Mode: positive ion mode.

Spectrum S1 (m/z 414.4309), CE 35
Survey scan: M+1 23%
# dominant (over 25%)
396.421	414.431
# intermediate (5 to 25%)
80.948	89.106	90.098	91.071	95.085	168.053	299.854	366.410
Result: Ion formula C26H56NO2+; adduct and structure open. Eluted at 5.6 min.
Peak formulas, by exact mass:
95.085 C7H11+
366.410 C25H52N+
396.421 C26H54NO+
414.431 precursor

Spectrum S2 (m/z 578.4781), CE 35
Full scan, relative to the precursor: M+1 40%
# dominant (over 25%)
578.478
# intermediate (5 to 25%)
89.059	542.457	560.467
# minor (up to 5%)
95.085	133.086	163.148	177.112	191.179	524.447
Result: Likely formula C35H63NO5 ([M+H]+, ion C35H64NO5+). Eluted at 4.6 min.
Peak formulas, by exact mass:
95.085 C7H11+
163.148 C12H19+
191.179 C14H23+
524.447 C35H58NO2+
542.457 C35H60NO3+
560.467 C35H62NO4+
578.478 precursor
Chance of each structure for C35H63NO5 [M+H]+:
0.07 35-Amino-30,31,32,33,34-bacteriohopanepentol, CC(C(O)C(O)C(O)C(O)C(O)CN)C1CCC2(C)C1CCC1(C)C2CCC2C3(C)CCCC(C)(C)C3CCC21C
0.03 CC1(C)CCCC2(C)C1CCC1(C)C2CCC2C3(C)CCC(C(CO)CC(O)C(O)C(O)C(O)CN)C3CCC21C
0.90 something else

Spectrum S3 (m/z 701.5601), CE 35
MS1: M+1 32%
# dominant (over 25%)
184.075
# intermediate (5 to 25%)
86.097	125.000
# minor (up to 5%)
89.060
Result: Likely formula C39H77N2O6P ([M+H]+, ion C39H78N2O6P+). Eluted at 5.6 min.
Peak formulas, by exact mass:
86.097 C5H12N+
125.000 C2H6O4P+
184.075 C12H10NO+

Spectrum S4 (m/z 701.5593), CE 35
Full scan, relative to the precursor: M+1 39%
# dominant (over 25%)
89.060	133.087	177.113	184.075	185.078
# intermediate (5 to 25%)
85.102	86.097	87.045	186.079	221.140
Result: Lipid SM 34:2;O2 (C39H77N2O6P, [M+H]+); chains and positions are not fixed. Eluted at 5.4 min.
Peak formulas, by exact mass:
85.102 C6H13+
86.097 C5H12N+
87.045 C4H7O2+
184.075 C12H10NO+

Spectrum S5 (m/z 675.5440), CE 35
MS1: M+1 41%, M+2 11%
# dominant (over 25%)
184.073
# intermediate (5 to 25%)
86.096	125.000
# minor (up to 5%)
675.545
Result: Likely formula C37H75N2O6P ([M+H]+, ion C37H76N2O6P+). Eluted at 5.2 min.
Peak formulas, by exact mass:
86.096 C5H12N+
125.000 C2H6O4P+
184.073 C5H15NO4P+
675.545 precursor

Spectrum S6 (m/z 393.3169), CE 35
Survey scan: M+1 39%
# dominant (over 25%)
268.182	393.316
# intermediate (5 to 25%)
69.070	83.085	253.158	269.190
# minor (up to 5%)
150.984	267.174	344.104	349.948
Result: Ion formula C28H41O+; adduct and structure open. Eluted at 5.6 min.
Peak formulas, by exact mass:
69.070 C5H9+
83.085 C6H11+
253.158 C18H21O+
267.174 C19H23O+
268.182 C19H24O+•
269.190 C19H25O+
393.316 precursor
Chance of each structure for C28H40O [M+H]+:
0.10 CC(C)C(C)C=CC(C)C1CC=C2C3=C(CCC21C)C1(C)CCC(=O)C=C1CC3 (in silico)
0.90 something else

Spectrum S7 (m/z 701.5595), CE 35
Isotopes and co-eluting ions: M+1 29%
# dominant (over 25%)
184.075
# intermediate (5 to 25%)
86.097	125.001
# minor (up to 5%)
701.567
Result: [M+H]+ of SM 34:2;O2, C39H77N2O6P (rule-based lipid annotation). Eluted at 5.6 min.
Peak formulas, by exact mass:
86.097 C5H12N+
125.001 C2H6O4P+
184.075 C12H10NO+

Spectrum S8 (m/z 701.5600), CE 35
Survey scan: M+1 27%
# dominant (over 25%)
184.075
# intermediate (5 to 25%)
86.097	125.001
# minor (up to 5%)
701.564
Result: Lipid SM 34:2;O2 (C39H77N2O6P, [M+H]+); chains and positions are not fixed. Eluted at 5.4 min.
Peak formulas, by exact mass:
86.097 C5H12N+
125.001 C2H6O4P+
184.075 C12H10NO+
701.564 precursor

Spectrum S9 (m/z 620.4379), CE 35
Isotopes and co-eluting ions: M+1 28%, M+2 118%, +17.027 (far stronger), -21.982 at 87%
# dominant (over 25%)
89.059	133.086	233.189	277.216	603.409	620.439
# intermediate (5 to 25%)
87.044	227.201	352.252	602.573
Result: Likely formula C32H58O10 ([M+NH4]+, ion C32H62NO10+). Eluted at 4.5 min.
Peak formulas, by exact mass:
87.044 C4H7O2+
89.059 C4H9O2+
227.201 C14H27O2+
233.189 C16H25O+
277.216 C18H29O2+
603.409 C32H59O10+
620.439 precursor
Chance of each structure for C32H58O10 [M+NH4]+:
0.35 Igepal CA, CC(C)(C)CC(C)(C)c1ccc(OCCOCCOCCOCCOCCOCCOCCOCCOCCO)cc1
0.17 CCCCCCCCc1ccc(OCCOCCOCCOCCOCCOCCOCCOCCOCCO)cc1
0.03 CCCCCCCCc1ccccc1OCCOCCOCCOCCOCCOCCOCCOCCOCCO
0.45 something else

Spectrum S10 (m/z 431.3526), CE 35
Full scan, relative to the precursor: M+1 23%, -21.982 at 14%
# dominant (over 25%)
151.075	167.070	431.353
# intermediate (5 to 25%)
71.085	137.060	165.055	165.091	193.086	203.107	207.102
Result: Ion formula C28H47O3+; adduct and structure open. Eluted at 5.6 min.
Peak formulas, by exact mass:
71.085 C5H11+
137.060 C8H9O2+
151.075 C9H11O2+
165.055 C9H9O3+
165.091 C10H13O2+
167.070 C9H11O3+
193.086 C11H13O3+
203.107 C13H15O2+
207.102 C12H15O3+
431.353 precursor

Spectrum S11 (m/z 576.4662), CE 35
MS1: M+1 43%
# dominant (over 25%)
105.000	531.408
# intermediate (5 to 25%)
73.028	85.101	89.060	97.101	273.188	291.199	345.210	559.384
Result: Likely formula C32H62O5S ([M+NH4]+, ion C32H66NO5S+). Eluted at 5.6 min.
Peak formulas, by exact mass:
73.028 C3H5O2+
85.101 C6H13+
97.101 C7H13+
105.000 C3H5O2S+
273.188 C15H29O2S+
291.199 C15H31O3S+
531.408 C30H59O5S+

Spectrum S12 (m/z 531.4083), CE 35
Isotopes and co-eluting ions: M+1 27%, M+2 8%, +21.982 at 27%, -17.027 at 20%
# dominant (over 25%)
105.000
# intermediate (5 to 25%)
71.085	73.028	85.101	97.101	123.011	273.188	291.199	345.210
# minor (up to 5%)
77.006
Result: Ion formula C30H59O5S+; adduct and structure open. Likely class: Carboxylic acids and derivatives. Eluted at 5.6 min.
Peak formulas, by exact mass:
71.085 C5H11+
73.028 C3H5O2+
77.006 C2H5OS+
85.101 C6H13+
97.101 C7H13+
105.000 C3H5O2S+
123.011 C3H7O3S+
273.188 C15H29O2S+
291.199 C15H31O3S+
345.210 C18H33O4S+

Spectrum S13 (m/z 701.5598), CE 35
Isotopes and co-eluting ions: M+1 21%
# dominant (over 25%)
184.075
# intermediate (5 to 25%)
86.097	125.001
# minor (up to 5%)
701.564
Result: Lipid SM 34:2;O2 (C39H77N2O6P, [M+H]+); chains and positions are not fixed. Eluted at 5.5 min.
Peak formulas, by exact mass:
86.097 C5H12N+
125.001 C2H6O4P+
184.075 C12H10NO+
701.564 precursor

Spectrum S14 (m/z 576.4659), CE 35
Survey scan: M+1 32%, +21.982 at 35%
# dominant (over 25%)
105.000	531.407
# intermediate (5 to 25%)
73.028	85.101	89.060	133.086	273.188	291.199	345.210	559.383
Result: Likely formula C32H62O5S ([M+NH4]+, ion C32H66NO5S+). Eluted at 5.8 min.
Peak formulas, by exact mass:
73.028 C3H5O2+
85.101 C6H13+
105.000 C3H5O2S+
273.188 C15H29O2S+
291.199 C15H31O3S+
531.407 C30H59O5S+

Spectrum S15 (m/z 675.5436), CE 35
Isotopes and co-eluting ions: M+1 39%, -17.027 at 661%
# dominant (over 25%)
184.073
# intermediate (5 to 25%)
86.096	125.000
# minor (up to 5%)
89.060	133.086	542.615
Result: Lipid: SM 32:1;O2 (C37H75N2O6P, [M+H]+). Sum composition; the individual chains are not resolved. Eluted at 5.2 min.
Peak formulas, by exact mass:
86.096 C5H12N+
125.000 C2H6O4P+
184.073 C5H15NO4P+

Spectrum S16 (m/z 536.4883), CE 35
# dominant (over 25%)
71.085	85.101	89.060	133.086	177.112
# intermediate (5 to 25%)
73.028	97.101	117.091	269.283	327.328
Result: Likely formula C30H62O6 ([M+NH4]+, ion C30H66NO6+). Eluted at 5.2 min.
Peak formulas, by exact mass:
71.085 C5H11+
73.028 C3H5O2+
85.101 C6H13+
97.101 C7H13+
117.091 C6H13O2+
269.283 C18H37O+
Chance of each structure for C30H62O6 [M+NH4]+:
0.17 CCCCCCCCCCCCCCCCCCCCOCCOCCOCCOCCOCCO (in silico)
0.83 something else

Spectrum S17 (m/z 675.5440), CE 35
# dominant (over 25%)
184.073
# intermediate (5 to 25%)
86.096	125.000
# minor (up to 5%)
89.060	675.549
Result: Lipid: SM 32:1;O2 (C37H75N2O6P, [M+H]+). Eluted at 5.4 min.
Peak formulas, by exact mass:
86.096 C5H12N+
125.000 C2H6O4P+
184.073 C5H15NO4P+
675.549 precursor

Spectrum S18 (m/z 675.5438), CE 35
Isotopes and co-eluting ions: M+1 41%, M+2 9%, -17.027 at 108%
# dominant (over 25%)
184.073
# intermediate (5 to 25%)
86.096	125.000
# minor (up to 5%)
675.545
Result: Likely formula C37H75N2O6P ([M+H]+, ion C37H76N2O6P+). Eluted at 5.3 min.
Peak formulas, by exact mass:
86.096 C5H12N+
125.000 C2H6O4P+
184.073 C5H15NO4P+
675.545 precursor

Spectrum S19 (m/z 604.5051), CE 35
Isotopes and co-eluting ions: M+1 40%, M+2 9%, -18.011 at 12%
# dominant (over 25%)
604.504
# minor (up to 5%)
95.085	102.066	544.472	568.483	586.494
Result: Tentative composition C36H66N3O4+. This ion alone may not settle the call. Eluted at 5.6 min.
Peak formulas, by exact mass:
95.085 C7H11+
102.066 C3H8N3O+
544.472 C35H62NO3+
568.483 C36H62N3O2+
586.494 C36H64N3O3+
604.504 precursor

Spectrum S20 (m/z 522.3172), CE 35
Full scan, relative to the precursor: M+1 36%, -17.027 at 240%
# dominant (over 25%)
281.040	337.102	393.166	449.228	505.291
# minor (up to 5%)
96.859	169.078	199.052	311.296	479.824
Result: The ion is best explained as C27H44N3O7+. Eluted at 4.6 min.
Peak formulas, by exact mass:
281.040 C11H9N2O7+
337.102 C15H17N2O7+
393.166 C19H25N2O7+
449.228 C23H33N2O7+
505.291 C27H41N2O7+

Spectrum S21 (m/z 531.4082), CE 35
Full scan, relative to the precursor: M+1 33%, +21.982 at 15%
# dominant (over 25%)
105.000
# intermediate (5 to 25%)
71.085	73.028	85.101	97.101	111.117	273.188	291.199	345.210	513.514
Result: Ion formula C30H59O5S+; adduct and structure open. Likely class: Carboxylic acids and derivatives. Eluted at 5.7 min.
Peak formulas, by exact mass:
71.085 C5H11+
73.028 C3H5O2+
85.101 C6H13+
97.101 C7H13+
105.000 C3H5O2S+
111.117 C8H15+
273.188 C15H29O2S+
291.199 C15H31O3S+
345.210 C18H33O4S+

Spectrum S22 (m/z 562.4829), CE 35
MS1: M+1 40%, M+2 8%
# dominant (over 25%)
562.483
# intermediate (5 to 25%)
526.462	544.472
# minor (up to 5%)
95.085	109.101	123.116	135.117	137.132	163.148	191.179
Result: Likely formula C35H63NO4 ([M+H]+, ion C35H64NO4+). Eluted at 5.5 min.
Peak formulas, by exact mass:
95.085 C7H11+
109.101 C8H13+
123.116 C9H15+
135.117 C10H15+
137.132 C10H17+
163.148 C12H19+
191.179 C14H23+
526.462 C35H60NO2+
544.472 C35H62NO3+
562.483 precursor
Chance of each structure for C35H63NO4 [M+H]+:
0.16 35-aminobacteriohopane-31,32,33,34-tetrol, CC(CC(O)C(O)C(O)C(O)CN)C1CCC2(C)C1CCC1(C)C2CCC2C3(C)CCCC(C)(C)C3CCC21C
0.05 CC(C(O)C(O)C(O)C(O)CN)C1CCC2(C)C1CCC1(C)C2CCC2C3(C)CCC(C)C(C)(C)C3CCC21C (in silico)
0.79 something else

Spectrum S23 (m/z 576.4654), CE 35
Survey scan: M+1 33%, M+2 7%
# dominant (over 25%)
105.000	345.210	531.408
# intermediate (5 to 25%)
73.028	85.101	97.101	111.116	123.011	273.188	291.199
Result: Likely formula C32H62O5S ([M+NH4]+, ion C32H66NO5S+). Eluted at 5.7 min.
Peak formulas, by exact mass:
73.028 C3H5O2+
85.101 C6H13+
97.101 C7H13+
105.000 C3H5O2S+
111.116 C8H15+
123.011 C3H7O3S+
273.188 C15H29O2S+
291.199 C15H31O3S+
531.408 C30H59O5S+

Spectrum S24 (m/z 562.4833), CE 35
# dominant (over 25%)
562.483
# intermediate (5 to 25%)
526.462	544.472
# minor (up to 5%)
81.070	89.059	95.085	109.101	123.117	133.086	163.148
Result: Likely formula C35H63NO4 ([M+H]+, ion C35H64NO4+). Eluted at 5.4 min.
Peak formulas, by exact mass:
81.070 C6H9+
95.085 C7H11+
109.101 C8H13+
123.117 C9H15+
163.148 C12H19+
526.462 C35H60NO2+
544.472 C35H62NO3+
562.483 precursor
Chance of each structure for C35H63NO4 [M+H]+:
0.16 35-aminobacteriohopane-31,32,33,34-tetrol, CC(CC(O)C(O)C(O)C(O)CN)C1CCC2(C)C1CCC1(C)C2CCC2C3(C)CCCC(C)(C)C3CCC21C
0.05 CC(C(O)C(O)C(O)C(O)CN)C1CCC2(C)C1CCC1(C)C2CCC2C3(C)CCC(C)C(C)(C)C3CCC21C (in silico)
0.79 something else

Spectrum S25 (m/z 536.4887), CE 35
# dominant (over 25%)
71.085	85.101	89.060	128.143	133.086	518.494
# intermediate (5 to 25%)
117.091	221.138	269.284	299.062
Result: Ion formula C30H66NO6+; adduct and structure open. Eluted at 5.1 min.
Peak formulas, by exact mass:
71.085 C5H11+
85.101 C6H13+
117.091 C6H13O2+
269.284 C18H37O+

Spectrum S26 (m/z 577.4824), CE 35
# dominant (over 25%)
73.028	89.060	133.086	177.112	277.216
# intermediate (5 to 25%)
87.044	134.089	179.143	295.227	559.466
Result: Ion formula C36H65O5+; adduct and structure open. This ion alone may not settle the call. Eluted at 5.0 min.
Peak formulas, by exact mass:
73.028 C3H5O2+
87.044 C4H7O2+
179.143 C12H19O+
277.216 C18H29O2+
295.227 C18H31O3+

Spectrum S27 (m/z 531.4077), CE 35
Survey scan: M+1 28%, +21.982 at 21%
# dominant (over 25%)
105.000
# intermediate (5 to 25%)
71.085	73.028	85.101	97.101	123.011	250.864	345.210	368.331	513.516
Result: Likely formula C30H58O5S ([M+H]+, ion C30H59O5S+). Eluted at 5.8 min.
Peak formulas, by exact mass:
71.085 C5H11+
73.028 C3H5O2+
85.101 C6H13+
97.101 C7H13+
105.000 C3H5O2S+
123.011 C3H7O3S+
345.210 C18H33O4S+
Chance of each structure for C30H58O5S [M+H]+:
0.30 Didodecyl 3,3'-sulphinylbispropionate, CCCCCCCCCCCCOC(=O)CC[S+]([O-])CCC(=O)OCCCCCCCCCCCC
0.04 CCCCCCCCCCCCOC(=O)CCSCCC(=O)OCCCCCCC(O)CCCCC
0.03 CCCCCCCCCCCCOC(=O)CCSCC(O)C(=O)OCCCCCCCCCCCC
0.03 CCCCCCCCCCCCOC(=O)CCSCCC(=O)OCCCCCCCCCCCCO (in silico)
0.60 something else

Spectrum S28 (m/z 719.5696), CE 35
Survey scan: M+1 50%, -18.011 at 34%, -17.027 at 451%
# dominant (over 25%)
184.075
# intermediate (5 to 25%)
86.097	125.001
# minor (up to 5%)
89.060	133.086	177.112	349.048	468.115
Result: Likely formula C39H79N2O7P ([M+H]+, ion C39H80N2O7P+). Eluted at 4.7 min.
Peak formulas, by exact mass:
86.097 C5H12N+
184.075 C12H10NO+

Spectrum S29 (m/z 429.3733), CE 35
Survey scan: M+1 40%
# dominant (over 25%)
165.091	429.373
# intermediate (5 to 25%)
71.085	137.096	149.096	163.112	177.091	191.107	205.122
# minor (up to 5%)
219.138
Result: Ion formula C29H49O2+; adduct and structure open. Eluted at 5.6 min.
Peak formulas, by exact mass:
71.085 C5H11+
137.096 C9H13O+
149.096 C10H13O+
163.112 C11H15O+
165.091 C10H13O2+
177.091 C11H13O2+
191.107 C12H15O2+
205.122 C13H17O2+
219.138 C14H19O2+
429.373 precursor

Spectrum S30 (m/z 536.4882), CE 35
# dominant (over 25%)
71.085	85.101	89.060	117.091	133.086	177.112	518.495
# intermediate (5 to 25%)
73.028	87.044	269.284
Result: Likely formula C30H62O6 ([M+NH4]+, ion C30H66NO6+). Eluted at 5.0 min.
Peak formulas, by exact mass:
71.085 C5H11+
73.028 C3H5O2+
85.101 C6H13+
87.044 C4H7O2+
117.091 C6H13O2+
269.284 C18H37O+
Chance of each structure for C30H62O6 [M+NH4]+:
0.17 CCCCCCCCCCCCCCCCCCCCOCCOCCOCCOCCOCCO (in silico)
0.83 something else

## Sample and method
Organism or sample type: Homo sapiens
Mass spectrometer: Obitrap ID-X Tribrid
Run details: time: 834 days post-mortem; decomposition stage: Skeletonised; clinical group: deceased body donor; material: tibial bone; method: reversed-phase C18, positive ESI, lipidomics
Title: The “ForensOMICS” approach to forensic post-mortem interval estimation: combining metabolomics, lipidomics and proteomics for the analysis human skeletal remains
